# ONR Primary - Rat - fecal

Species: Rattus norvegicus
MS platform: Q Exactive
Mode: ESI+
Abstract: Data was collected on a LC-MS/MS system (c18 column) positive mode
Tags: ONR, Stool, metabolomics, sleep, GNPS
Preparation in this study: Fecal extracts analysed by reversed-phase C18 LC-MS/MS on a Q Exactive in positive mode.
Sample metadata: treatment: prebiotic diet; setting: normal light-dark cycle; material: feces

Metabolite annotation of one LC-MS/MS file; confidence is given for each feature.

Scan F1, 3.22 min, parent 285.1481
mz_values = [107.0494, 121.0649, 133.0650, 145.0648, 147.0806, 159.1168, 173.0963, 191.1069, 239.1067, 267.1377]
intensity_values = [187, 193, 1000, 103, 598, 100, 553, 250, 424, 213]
assignment = ["C7H7O+ (C11H14O2 lost)", "C8H9O+ (C10H12O2 lost)", "C9H9O+ (C9H12O2 lost)", "C10H9O+ (C8H12O2 lost)", "C10H11O+ (C8H10O2 lost)", "C12H15+ (C6H6O3 lost)", "C12H13O+ (C6H8O2 lost)", "C12H15O2+ (C6H6O lost)", "C16H15O2+ (C2H6O lost)", "C18H19O2+ (H2O lost)"]
The ion is C18H21O3+.

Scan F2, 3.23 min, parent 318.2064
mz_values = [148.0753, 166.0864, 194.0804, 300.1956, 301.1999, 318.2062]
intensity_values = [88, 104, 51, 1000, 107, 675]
assignment = ["C9H10NO+ (C10H18O2 lost)", "C9H12NO2+ (C10H16O lost)", "C10H12NO3+ (C9H16 lost)", "C19H26NO2+ (H2O lost)", "", "C19H28NO3+ (precursor)"]
The ion is C19H28NO3+.

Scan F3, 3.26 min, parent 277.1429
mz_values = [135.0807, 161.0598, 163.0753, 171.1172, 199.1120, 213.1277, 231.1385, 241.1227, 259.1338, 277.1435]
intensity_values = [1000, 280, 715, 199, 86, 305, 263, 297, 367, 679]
assignment = ["C9H11O+ (C7H10O3 lost)", "C10H9O2+ (C6H12O2 lost)", "C10H11O2+ (C6H10O2 lost)", "C13H15+ (C3H6O4 lost)", "C14H15O+ (C2H6O3 lost)", "C15H17O+ (CH2O2 + H2O lost)", "C15H19O2+ (CH2O2 lost)", "C16H17O2+ (2 H2O lost)", "C16H19O3+ (H2O lost)", "C16H21O4+ (precursor)"]
The ion is C16H21O4+.

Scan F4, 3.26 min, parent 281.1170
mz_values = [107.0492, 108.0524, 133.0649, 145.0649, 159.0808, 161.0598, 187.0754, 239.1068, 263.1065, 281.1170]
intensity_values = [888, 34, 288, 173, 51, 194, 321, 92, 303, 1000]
assignment = ["C7H7O+ (C11H10O2 lost)", "", "C9H9O+ (C9H8O2 lost)", "C10H9O+ (C8H8O2 lost)", "C11H11O+ (C7H6O2 lost)", "C10H9O2+ (C8H8O lost)", "C12H11O2+ (C6H6O lost)", "C16H15O2+ (C2H2O lost)", "C18H15O2+ (H2O lost)", "C18H17O3+ (precursor)"]
The ion is C18H17O3+.

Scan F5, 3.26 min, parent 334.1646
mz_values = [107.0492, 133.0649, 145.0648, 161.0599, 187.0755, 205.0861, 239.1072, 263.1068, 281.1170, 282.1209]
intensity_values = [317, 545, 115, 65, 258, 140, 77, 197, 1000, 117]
assignment = ["C7H7O+", "C9H9O+", "C10H9O+ (C8H15NO4 lost)", "C10H9O2+ (C8H15NO3 lost)", "C12H11O2+ (C6H13NO3 lost)", "C12H13O3+ (C6H11NO2 lost)", "C16H15O2+ (C2H9NO3 lost)", "C18H15O2+ (H9NO3 lost)", "C18H17O3+ (2 H2O + NH3 lost)", ""]
Ion C18H24NO5+, likely [M+NH4]+ of C18H20O5; structure open.

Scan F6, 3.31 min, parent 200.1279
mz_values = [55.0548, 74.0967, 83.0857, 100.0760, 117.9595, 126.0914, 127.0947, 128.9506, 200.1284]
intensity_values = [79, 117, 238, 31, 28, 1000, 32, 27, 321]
assignment = ["C4H7+ (C6H11NO3 lost)", "C4H12N+ (C6H6O3 lost)", "C6H11+ (C4H7NO3 lost)", "", "", "C7H12NO+ (C3H6O2 lost)", "", "", "C10H18NO3+ (precursor)"]
The ion is C10H18NO3+.

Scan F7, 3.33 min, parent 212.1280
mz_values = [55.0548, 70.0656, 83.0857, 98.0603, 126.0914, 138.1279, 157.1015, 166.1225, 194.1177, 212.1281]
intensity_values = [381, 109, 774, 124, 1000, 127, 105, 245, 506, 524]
assignment = ["C4H7+ (C7H11NO3 lost)", "C4H8N+ (C7H10O3 lost)", "C6H11+ (C5H7NO3 lost)", "C5H8NO+ (C6H10O2 lost)", "C7H12NO+ (C4H6O2 lost)", "C9H16N+ (C2H2O3 lost)", "", "C10H16NO+ (CH2O2 lost)", "C11H16NO2+ (H2O lost)", "C11H18NO3+ (precursor)"]
The ion is C11H18NO3+.

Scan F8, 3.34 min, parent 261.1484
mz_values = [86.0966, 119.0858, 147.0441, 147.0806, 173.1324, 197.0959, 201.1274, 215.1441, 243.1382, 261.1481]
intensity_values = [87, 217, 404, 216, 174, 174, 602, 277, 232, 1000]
assignment = ["", "C9H11+ (C7H10O3 lost)", "C9H7O2+ (C7H14O lost)", "C10H11O+ (C6H10O2 lost)", "C13H17+ (C3H4O3 lost)", "C14H13O+ (C2H8O2 lost)", "C14H17O+ (C2H4O2 lost)", "C15H19O+ (CH2O2 lost)", "C16H19O2+ (H2O lost)", "C16H21O3+ (precursor)"]
The ion is best explained as C16H21O3+.

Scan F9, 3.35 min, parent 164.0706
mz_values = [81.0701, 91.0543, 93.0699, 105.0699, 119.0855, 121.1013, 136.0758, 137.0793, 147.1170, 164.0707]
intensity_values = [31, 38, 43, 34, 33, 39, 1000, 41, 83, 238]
assignment = ["", "", "C7H9+ (C2HNO2 lost)", "", "", "", "C8H10NO+ (CO lost)", "", "", "C9H10NO2+ (precursor)"]
The ion is C9H10NO2+.

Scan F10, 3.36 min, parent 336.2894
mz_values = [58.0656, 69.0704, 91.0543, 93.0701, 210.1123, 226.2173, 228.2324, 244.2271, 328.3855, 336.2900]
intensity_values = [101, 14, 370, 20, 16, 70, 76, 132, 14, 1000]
assignment = ["C3H8N+", "", "C7H7+", "C7H9+", "", "C14H28NO+ (C7H10O lost)", "C14H30NO+ (C7H8O lost)", "C14H30NO2+ (C7H8 lost)", "", "C21H38NO2+ (precursor)"]
Ion C21H38NO2+, likely [M]+ of C21H38NO2; structure open. Likely class: Benzene and substituted derivatives.
Candidates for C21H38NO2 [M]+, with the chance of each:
  C[N+](C)(CCCCCCCCCCC(O)CO)Cc1ccccc1 (in silico): 0.18
  something else: 0.82

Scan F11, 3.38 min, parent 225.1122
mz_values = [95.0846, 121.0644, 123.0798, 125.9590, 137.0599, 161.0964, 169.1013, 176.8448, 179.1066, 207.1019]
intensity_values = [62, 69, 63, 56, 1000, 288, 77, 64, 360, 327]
assignment = ["", "C8H9O+ (C4H8O3 lost)", "C8H11O+ (C4H6O3 lost)", "", "C8H9O2+ (C4H8O2 lost)", "C11H13O+ (CH2O2 + H2O lost)", "", "", "C11H15O2+ (CH2O2 lost)", "C12H15O3+ (H2O lost)"]
Ion C12H17O4+, likely [M+H]+ of C12H16O4; structure open.

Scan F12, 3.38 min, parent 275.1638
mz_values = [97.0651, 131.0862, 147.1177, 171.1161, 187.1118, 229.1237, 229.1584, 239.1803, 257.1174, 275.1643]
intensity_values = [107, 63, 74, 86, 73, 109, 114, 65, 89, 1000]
assignment = ["C6H9O+ (C11H14O2 lost)", "C10H11+ (C7H12O3 lost)", "C11H15+ (C6H8O3 lost)", "C13H15+ (C4H8O3 lost)", "C13H15O+ (C4H8O2 lost)", "", "C16H21O+ (CH2O2 lost)", "", "", "C17H23O3+ (precursor)"]
The ion is C17H23O3+.
Candidates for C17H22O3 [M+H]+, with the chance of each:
  CC1(C(=O)O)CCCC2(C)C3=CC(=O)CCC3=CCC12: 0.13
  2,2-dimethyl-3-(2-oxocyclohexyl)-3-phenylpropanoic acid, CC(C)(C(=O)O)C(c1ccccc1)C1CCCCC1=O: 0.09
  something else: 0.78
